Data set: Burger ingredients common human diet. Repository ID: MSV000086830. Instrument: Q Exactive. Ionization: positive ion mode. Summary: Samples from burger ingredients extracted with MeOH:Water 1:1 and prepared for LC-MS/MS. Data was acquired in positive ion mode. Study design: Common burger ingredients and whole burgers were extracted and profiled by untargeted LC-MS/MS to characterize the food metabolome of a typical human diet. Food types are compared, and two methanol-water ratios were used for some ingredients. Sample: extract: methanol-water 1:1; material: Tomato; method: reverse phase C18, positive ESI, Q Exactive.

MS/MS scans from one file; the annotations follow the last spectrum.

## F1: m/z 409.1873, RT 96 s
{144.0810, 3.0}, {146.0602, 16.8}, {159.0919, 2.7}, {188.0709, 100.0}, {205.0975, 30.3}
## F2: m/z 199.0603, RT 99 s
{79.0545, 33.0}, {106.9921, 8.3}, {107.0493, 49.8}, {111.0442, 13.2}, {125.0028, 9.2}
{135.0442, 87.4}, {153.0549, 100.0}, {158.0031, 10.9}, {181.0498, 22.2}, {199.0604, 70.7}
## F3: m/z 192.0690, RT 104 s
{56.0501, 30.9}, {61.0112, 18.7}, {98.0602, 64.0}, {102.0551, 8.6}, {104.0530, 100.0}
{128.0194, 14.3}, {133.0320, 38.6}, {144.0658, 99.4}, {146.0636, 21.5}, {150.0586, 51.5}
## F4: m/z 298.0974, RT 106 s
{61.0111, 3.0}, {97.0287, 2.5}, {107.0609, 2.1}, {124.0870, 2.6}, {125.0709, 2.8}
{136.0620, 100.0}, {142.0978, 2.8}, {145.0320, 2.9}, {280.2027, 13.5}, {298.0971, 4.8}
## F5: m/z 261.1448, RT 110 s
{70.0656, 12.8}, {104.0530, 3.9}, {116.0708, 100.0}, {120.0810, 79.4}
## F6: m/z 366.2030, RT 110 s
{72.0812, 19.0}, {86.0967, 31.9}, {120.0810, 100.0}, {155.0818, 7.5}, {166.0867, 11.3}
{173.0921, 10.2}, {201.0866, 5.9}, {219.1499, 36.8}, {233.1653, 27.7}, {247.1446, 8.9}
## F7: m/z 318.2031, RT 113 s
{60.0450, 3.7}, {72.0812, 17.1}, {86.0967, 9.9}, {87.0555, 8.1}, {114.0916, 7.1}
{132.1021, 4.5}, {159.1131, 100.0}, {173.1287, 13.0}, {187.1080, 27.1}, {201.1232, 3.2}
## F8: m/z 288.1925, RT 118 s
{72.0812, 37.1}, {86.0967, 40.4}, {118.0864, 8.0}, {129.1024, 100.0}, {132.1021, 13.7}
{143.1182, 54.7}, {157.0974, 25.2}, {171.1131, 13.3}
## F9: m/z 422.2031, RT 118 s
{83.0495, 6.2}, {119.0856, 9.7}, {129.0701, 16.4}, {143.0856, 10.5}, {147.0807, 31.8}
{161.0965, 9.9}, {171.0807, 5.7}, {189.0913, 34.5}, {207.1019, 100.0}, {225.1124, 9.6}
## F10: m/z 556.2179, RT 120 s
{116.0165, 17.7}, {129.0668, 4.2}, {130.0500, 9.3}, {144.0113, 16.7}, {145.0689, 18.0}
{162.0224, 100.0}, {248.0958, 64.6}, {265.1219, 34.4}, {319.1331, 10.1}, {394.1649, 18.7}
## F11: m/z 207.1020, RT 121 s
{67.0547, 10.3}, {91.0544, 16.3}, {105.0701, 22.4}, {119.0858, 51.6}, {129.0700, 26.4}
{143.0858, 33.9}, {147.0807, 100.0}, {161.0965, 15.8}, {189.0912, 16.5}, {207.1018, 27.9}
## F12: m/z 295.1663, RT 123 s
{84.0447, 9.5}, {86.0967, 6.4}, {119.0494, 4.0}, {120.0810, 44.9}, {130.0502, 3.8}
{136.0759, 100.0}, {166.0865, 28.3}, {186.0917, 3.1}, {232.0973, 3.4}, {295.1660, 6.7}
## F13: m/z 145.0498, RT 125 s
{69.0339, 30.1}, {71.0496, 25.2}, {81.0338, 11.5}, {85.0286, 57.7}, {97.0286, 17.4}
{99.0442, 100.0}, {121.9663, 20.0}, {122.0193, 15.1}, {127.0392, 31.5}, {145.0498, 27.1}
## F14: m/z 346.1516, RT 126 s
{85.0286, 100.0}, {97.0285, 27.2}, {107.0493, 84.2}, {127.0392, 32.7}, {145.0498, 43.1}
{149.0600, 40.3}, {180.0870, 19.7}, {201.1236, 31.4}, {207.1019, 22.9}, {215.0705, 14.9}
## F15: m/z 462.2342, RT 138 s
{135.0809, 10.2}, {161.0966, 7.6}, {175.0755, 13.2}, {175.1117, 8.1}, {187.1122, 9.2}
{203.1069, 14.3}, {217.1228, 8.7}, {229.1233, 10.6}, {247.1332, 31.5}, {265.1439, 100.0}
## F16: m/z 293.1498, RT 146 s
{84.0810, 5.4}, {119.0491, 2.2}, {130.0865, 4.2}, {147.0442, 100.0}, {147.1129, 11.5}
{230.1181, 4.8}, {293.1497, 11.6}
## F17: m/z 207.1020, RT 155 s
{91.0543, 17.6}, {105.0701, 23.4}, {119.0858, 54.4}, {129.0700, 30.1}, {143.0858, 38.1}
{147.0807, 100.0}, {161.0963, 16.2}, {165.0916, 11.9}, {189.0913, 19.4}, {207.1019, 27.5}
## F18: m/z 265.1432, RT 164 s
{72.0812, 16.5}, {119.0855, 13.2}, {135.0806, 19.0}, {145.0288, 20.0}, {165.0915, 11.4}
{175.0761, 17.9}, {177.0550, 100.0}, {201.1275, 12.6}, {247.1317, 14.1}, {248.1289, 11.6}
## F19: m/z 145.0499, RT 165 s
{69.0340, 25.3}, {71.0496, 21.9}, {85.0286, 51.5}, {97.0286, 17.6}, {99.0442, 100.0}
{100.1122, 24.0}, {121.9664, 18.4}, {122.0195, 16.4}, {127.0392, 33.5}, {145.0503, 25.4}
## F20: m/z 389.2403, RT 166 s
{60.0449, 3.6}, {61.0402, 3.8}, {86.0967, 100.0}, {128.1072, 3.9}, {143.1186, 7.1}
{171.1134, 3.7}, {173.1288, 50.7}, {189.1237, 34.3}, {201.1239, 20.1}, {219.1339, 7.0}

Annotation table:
F1 (409.1873): Ion formula C22H25N4O4+; adduct and structure open. (p = 0.99).
Fragment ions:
205.0975 C11H13N2O2+
188.0709 C11H10NO2+
146.0602 C9H8NO+
Chance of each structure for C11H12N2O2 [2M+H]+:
Tryptophan, NC(Cc1c[nH]c2ccccc12)C(=O)O: 0.30
other: 0.70
F2 (199.0603): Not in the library, but it fragments like 3-phenyllactic acid (O=C(O)C(O)Cc1ccccc1) offset by +31.9898 = +O2. So [M+H]+ of C9H10O5. Most simply two more oxygens, position undetermined. The formula is firmer than the structure.
Fragment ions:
199.0604 C9H11O5+ (precursor)
181.0498 C9H9O4+
153.0549 C8H9O3+
135.0442 C8H7O2+
111.0442 C6H7O2+
107.0493 C7H7O+
79.0545 C6H7+
F3 (192.0690): Neutral formula C7H13NO3S ([M+H]+); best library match N-acetyl-dl-methionine, SMILES CSCCC(NC(C)=O)C(=O)O. Could also be CCCC(=O)NC(CS)C(=O)O.
Fragment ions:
150.0586 C5H12NO2S+
146.0636 C6H12NOS+
144.0658 C6H10NO3+
133.0320 C5H9O2S+
104.0530 C4H10NS+
102.0551 C4H8NO2+
98.0602 C5H8NO+
61.0112 C2H5S+
56.0501 C3H6N+
F4 (298.0974): C11H15N5O3S, seen as [M+H]+. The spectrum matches 5'-methylthioadenosine, CSCC1OC(n2cnc3c(N)ncnc32)C(O)C1O (MSI level 2).
Fragment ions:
298.0971 C11H16N5O3S+ (precursor)
145.0320 C6H9O2S+
136.0620 C5H6N5+ protonated adenine
97.0287 C5H5O2+
61.0111 C2H5S+
F5 (261.1448): C11H21N2O5+; most likely C11H20N2O5 as [M+H]+. No structure assigned.
Fragment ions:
120.0810 C8H10N+
116.0708 C5H10NO2+
70.0656 C4H8N+
F6 (366.2030): C18H28N3O5+; most likely C18H27N3O5 as [M+H]+. No structure assigned.
Fragment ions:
247.1446 C14H19N2O2+
233.1653 C14H21N2O+
219.1499 C13H19N2O+
201.0866 C8H13N2O4+
173.0921 C7H13N2O3+
166.0867 C9H12NO2+
155.0818 C7H11N2O2+
120.0810 C8H10N+
86.0967 C5H12N+
72.0812 C4H10N+
F7 (318.2031): C14H28N3O5+; most likely C14H27N3O5 as [M+H]+. No structure assigned. (p = 1.00).
Fragment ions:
187.1080 C8H15N2O3+
173.1287 C8H17N2O2+
159.1131 C7H15N2O2+
132.1021 C6H14NO2+
114.0916 C6H12NO+
87.0555 C3H7N2O+
86.0967 C5H12N+
72.0812 C4H10N+
Chance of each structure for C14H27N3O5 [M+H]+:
Ser-Val-Leu, CC(C)CC(NC(=O)C(NC(=O)C(N)CO)C(C)C)C(=O)O: 0.15
Ser-Val-Ile, CCC(C)C(NC(=O)C(NC(=O)C(N)CO)C(C)C)C(=O)O: 0.12
other: 0.73
F8 (288.1925): C13H26N3O4+; most likely C13H25N3O4 as [M+H]+. No structure assigned.
Fragment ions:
171.1131 C8H15N2O2+
157.0974 C7H13N2O2+
143.1182 C7H15N2O+
132.1021 C6H14NO2+
129.1024 C6H13N2O+
118.0864 C5H12NO2+
86.0967 C5H12N+
72.0812 C4H10N+
Chance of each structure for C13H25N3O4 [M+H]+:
Gly-Val-Leu, CC(C)CC(NC(=O)C(NC(=O)CN)C(C)C)C(=O)O: 0.32
Gly-Val-Ile, CCC(C)C(NC(=O)C(NC(=O)CN)C(C)C)C(=O)O: 0.07
other: 0.61
F9 (422.2031): C18H32NO10+; most likely C18H28O10 as [M+NH4]+. No structure assigned.
Fragment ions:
225.1124 C12H17O4+
207.1019 C12H15O3+
189.0913 C12H13O2+
171.0807 C12H11O+
161.0965 C11H13O+
147.0807 C10H11O+
143.0856 C11H11+
129.0701 C10H9+
119.0856 C9H11+
83.0495 C5H7O+
F10 (556.2179): C21H38N3O12S+; most likely C21H37N3O12S as [M+H]+. No structure assigned.
Fragment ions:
394.1649 C15H28N3O7S+
319.1331 C13H23N2O5S+
248.0958 C10H18NO4S+
162.0224 C5H8NO3S+
145.0689 C7H13OS+
144.0113 C5H6NO2S+
130.0500 C5H8NO3+
129.0668 C5H9N2O2+
116.0165 C4H6NOS+
F11 (207.1020): Ion formula C12H15O3+; adduct and structure open. Co-elutes with F9, which gives this ion as a fragment: possibly formed in the source.
Fragment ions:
207.1018 C12H15O3+ (precursor)
189.0912 C12H13O2+
161.0965 C11H13O+
147.0807 C10H11O+
143.0858 C11H11+
129.0700 C10H9+
119.0858 C9H11+
105.0701 C8H9+
91.0544 C7H7+
67.0547 C5H7+
F12 (295.1663): Tentative: H-Tyr-Leu-OH (C15H22N2O4, [M+H]+), N(C(=O)C(N)Cc1ccc(O)cc1)C(CC(C)C)C(=O)O, or a close isomer.
Fragment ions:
295.1660 C15H23N2O4+ (precursor)
166.0865 C9H12NO2+
136.0759 C8H10NO+
120.0810 C8H10N+
119.0494 C8H7O+
86.0967 C5H12N+
84.0447 C4H6NO+
F13 (145.0498): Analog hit: Monomethyl glutaric acid | COC(=O)CCCC(=O)O | [M+H-H2O]+ | delta +15.9949 | +O. That gives C6H9O4+. Reads as an extra oxygen (hydroxylated or oxidized form). Treat the relationship as a lead only. May be an in-source fragment of F14.
Fragment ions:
145.0498 C6H9O4+ (precursor)
127.0392 C6H7O3+
99.0442 C5H7O2+
97.0286 C5H5O2+
85.0286 C4H5O2+
81.0338 C5H5O+
71.0496 C4H7O+
69.0339 C4H5O+
F14 (346.1516): C15H24NO8+; most likely C15H20O8 as [M+NH4]+. No structure assigned. Class: Organooxygen compounds.
Fragment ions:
215.0705 C13H11O3+
207.1019 C12H15O3+
180.0870 C6H14NO5+
149.0600 C9H9O2+
145.0498 C6H9O4+
127.0392 C6H7O3+
107.0493 C7H7O+
97.0285 C5H5O2+
85.0286 C4H5O2+
Chance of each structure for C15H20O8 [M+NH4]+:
O=C(O)CCc1ccc(OC2OC(CO)C(O)C(O)C2O)cc1: 0.52
COC(=O)Cc1ccc(OC2OC(CO)C(O)C(O)C2O)cc1: 0.04
other: 0.44
F15 (462.2342): C21H36NO10+; most likely C21H32O10 as [M+NH4]+. No structure assigned. (p = 0.98).
Fragment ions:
265.1439 C15H21O4+
247.1332 C15H19O3+
229.1233 C15H17O2+
217.1228 C14H17O2+
203.1069 C13H15O2+
187.1122 C13H15O+
175.1117 C12H15O+
175.0755 C11H11O2+
161.0966 C11H13O+
135.0809 C9H11O+
Chance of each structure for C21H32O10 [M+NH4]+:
dihydrophaseic acid 4-O-glucoside, CC(C=CC1(O)C2(C)COC1(C)CC(OC1OC(CO)C(O)C(O)C1O)C2)=CC(=O)O: 0.14
CC1C2(OC3OC(CO)C(O)C(O)C3O)CC34CC(=O)OC3(CC(O)C4C)C1(C)CO2: 0.05
other: 0.81
F16 (293.1498): C15H21N2O4+; most likely C15H20N2O4 as [M+H]+. No structure assigned. (p = 1.00).
Fragment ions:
293.1497 C15H21N2O4+ (precursor)
230.1181 C14H16NO2+
147.1129 C6H15N2O2+
147.0442 C9H7O2+
130.0865 C6H12NO2+
84.0810 C5H10N+
Chance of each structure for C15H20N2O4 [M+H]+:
NC(CCCCNC(=O)C=Cc1ccc(O)cc1)C(=O)O (in silico): 0.25
other: 0.75
F17 (207.1020): Ion formula C12H15O3+; adduct and structure open. (p = 1.00).
Fragment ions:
207.1019 C12H15O3+ (precursor)
189.0913 C12H13O2+
165.0916 C10H13O2+
161.0963 C11H13O+
147.0807 C10H11O+
143.0858 C11H11+
129.0700 C10H9+
119.0858 C9H11+
105.0701 C8H9+
91.0543 C7H7+
F18 (265.1432): C15H21O4+; most likely C15H20O4 as [M+H]+. No structure assigned.
Fragment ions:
201.1275 C14H17O+
177.0550 C10H9O3+
175.0761 C11H11O2+
165.0915 C10H13O2+
145.0288 C9H5O2+
135.0806 C9H11O+
119.0855 C9H11+
F19 (145.0499): Ion formula C6H9O4+; adduct and structure open.
Fragment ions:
145.0503 C6H9O4+ (precursor)
127.0392 C6H7O3+
99.0442 C5H7O2+
97.0286 C5H5O2+
85.0286 C4H5O2+
71.0496 C4H7O+
69.0340 C4H5O+
F20 (389.2403): C17H33N4O6+; most likely C17H32N4O6 as [M+H]+. No structure assigned. (p = 0.98).
Fragment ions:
219.1339 C9H19N2O4+
201.1239 C9H17N2O3+
189.1237 C8H17N2O3+
173.1288 C8H17N2O2+
143.1186 C7H15N2O+
86.0967 C5H12N+
Chance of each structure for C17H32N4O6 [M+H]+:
CC(C)CC(NC(=O)C(N)CO)C(=O)NC(CC(C)C)C(=O)NCC(=O)O (in silico): 0.12
CCC(C)C(NC(=O)C(N)CO)C(=O)NC(CC(C)C)C(=O)NCC(=O)O (in silico): 0.03
other: 0.85
